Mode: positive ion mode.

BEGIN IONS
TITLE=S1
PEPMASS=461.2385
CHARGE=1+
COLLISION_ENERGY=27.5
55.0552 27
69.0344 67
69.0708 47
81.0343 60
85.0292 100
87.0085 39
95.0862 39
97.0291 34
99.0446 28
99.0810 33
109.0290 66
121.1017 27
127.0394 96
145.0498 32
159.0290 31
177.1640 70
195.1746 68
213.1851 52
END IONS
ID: The ion is C22H37O10+.

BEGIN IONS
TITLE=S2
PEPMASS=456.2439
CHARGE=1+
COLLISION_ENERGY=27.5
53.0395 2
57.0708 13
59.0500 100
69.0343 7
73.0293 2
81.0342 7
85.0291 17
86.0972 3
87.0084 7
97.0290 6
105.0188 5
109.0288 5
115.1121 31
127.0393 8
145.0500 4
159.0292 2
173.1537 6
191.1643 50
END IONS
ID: C19H38NO11+; most likely C19H34O11 as [M+NH4]+. No structure assigned.

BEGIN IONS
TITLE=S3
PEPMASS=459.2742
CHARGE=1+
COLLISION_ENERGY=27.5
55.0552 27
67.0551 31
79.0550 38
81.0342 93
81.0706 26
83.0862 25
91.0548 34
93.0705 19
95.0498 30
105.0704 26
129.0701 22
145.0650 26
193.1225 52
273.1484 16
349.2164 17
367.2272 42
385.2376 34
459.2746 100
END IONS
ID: The ion is C27H39O6+.

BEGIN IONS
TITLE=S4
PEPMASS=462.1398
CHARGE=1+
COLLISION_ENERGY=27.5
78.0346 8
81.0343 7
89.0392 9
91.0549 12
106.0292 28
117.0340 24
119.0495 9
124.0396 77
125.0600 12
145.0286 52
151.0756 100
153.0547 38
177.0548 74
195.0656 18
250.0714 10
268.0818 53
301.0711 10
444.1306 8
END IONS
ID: The ion is C22H24NO10+.

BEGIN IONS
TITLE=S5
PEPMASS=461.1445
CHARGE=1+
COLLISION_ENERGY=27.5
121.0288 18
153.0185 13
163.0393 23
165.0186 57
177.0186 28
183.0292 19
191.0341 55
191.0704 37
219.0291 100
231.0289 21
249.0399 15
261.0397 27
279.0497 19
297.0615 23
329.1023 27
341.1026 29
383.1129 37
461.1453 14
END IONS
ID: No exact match. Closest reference: 1,5-anhydro-1-[2,4,6-trihydroxy-3-(4-hydroxybenzoyl)phenyl]-d-glucitol, O=C(c1ccc(O)cc1)c1c(O)cc(O)c(C2OC(CO)C(O)C(O)C2O)c1O ([M+H-H2O]+ 391.1024), shifted by +70.0419 (+C4H6O). Ion formula C23H25O10+. The scaffold is a hypothesis.

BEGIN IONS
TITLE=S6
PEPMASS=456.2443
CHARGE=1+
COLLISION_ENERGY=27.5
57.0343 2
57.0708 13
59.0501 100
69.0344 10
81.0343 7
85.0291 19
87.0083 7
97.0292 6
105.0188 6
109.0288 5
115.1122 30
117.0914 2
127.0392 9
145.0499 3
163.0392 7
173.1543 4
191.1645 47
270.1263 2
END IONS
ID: C19H38NO11+; most likely C19H34O11 as [M+NH4]+. No structure assigned. Class: Fatty Acyls.

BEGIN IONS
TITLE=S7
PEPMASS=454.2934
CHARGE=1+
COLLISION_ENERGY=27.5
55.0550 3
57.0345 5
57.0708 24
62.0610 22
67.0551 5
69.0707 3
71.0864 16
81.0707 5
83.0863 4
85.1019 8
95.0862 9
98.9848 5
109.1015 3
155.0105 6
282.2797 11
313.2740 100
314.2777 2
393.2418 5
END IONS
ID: [M+H]+ of LPE 16:0, C21H44NO7P (rule-based lipid annotation).

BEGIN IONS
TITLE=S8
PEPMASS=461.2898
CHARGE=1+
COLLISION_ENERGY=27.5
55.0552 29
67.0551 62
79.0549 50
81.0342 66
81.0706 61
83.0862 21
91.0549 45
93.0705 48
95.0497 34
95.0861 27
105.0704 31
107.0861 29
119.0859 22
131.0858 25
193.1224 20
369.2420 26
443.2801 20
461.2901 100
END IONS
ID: The ion is C27H41O6+.

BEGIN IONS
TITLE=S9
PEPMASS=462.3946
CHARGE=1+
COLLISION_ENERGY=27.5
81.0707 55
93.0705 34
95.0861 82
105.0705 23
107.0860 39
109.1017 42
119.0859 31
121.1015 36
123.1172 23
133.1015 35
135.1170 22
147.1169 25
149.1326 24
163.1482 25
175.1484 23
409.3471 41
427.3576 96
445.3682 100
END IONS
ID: The ion is C29H52NO3+.

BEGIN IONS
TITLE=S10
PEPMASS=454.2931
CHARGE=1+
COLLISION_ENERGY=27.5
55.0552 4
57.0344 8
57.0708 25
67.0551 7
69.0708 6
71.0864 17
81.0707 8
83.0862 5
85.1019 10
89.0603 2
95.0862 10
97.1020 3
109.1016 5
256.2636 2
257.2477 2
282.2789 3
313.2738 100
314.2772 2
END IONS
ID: [M+H]+ of LPE 16:0, C21H44NO7P (rule-based lipid annotation).

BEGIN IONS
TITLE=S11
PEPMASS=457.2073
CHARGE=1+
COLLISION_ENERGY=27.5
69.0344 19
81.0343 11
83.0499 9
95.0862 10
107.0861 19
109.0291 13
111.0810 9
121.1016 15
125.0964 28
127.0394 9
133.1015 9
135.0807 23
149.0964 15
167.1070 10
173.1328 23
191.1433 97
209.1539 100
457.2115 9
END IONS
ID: The ion is C22H33O10+.

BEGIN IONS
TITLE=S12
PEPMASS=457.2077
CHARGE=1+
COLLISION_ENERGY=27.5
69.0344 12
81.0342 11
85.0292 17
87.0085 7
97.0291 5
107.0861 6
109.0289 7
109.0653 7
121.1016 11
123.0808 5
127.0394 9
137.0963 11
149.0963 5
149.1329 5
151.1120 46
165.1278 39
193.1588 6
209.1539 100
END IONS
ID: The ion is C22H33O10+.

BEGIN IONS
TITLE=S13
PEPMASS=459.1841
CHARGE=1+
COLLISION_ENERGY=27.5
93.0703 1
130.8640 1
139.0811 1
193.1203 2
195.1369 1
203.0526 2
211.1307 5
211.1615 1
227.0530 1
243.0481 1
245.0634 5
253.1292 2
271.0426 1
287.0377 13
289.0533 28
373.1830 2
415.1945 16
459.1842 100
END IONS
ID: C19H32NaO11+; most likely C19H32O11 as [M+Na]+. No structure assigned.

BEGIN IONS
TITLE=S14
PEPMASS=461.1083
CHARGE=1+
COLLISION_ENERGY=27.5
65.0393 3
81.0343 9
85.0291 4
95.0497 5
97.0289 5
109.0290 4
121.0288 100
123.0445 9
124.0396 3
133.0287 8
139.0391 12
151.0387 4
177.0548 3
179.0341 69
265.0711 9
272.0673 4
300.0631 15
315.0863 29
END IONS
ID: C22H21O11+; most likely C22H20O11 as [M+H]+. No structure assigned.
Candidates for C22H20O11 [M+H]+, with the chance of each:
  O=C(OCC1OC(Oc2cc3ccc(=O)oc3cc2O)C(O)C(O)C1O)c1ccc(O)cc1 (in silico), p=0.11
  O=C(OCC1OC(Oc2cc3oc(=O)ccc3cc2O)C(O)C(O)C1O)c1ccc(O)cc1 (in silico), p=0.03
  something else, p=0.86

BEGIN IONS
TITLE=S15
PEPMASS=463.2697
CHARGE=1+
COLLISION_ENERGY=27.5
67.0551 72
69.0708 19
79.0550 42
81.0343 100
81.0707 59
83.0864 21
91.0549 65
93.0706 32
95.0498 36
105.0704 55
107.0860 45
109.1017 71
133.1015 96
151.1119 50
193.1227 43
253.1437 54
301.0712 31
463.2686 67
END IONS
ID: The ion is C26H39O7+.

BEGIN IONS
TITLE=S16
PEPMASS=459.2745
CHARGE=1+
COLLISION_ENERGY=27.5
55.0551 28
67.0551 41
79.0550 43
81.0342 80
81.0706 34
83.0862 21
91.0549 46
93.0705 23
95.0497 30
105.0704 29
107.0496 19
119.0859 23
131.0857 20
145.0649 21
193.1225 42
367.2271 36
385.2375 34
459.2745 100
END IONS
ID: The ion is C27H39O6+.

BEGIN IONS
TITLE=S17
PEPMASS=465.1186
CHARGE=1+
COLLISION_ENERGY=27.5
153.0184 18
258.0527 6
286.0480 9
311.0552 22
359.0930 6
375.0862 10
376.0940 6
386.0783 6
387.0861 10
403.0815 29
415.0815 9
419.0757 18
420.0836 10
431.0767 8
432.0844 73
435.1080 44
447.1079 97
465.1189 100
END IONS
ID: The ion is C25H21O9+. Class: 2-arylbenzofuran flavonoids.

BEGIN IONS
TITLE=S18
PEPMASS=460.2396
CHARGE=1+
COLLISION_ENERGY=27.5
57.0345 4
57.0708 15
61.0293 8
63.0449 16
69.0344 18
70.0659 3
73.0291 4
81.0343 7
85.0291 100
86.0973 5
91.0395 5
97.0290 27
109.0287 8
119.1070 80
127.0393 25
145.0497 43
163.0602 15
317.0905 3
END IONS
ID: C18H38NO12+; most likely C18H34O12 as [M+NH4]+. No structure assigned. Class: Organooxygen compounds.
Candidates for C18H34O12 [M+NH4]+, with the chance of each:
  CCCCOCCOC1OC(CO)C(OC2OC(CO)C(O)C(O)C2O)C(O)C1O (in silico), p=0.06
  CCCCOCCOC1OC(COC2OC(CO)C(O)C(O)C2O)C(O)C(O)C1O (in silico), p=0.04
  something else, p=0.90

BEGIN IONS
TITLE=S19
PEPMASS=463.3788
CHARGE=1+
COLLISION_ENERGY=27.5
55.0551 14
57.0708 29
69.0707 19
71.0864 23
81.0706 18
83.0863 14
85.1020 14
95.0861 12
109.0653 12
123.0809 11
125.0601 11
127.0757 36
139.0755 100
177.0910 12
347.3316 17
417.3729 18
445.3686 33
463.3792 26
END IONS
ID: The ion is C29H51O4+.

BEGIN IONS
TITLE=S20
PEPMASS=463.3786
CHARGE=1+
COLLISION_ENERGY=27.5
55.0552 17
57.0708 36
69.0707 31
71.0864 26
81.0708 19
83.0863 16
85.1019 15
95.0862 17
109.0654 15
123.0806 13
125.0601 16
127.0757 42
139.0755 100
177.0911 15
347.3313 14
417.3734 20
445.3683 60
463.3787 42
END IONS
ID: The ion is C29H51O4+.

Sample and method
Organism listed for the study: Juncus setchuensis
MS platform: Q Exactive
Study: Reference metabolome of Juncus setchuensis, several tissues, redundant spectra removed
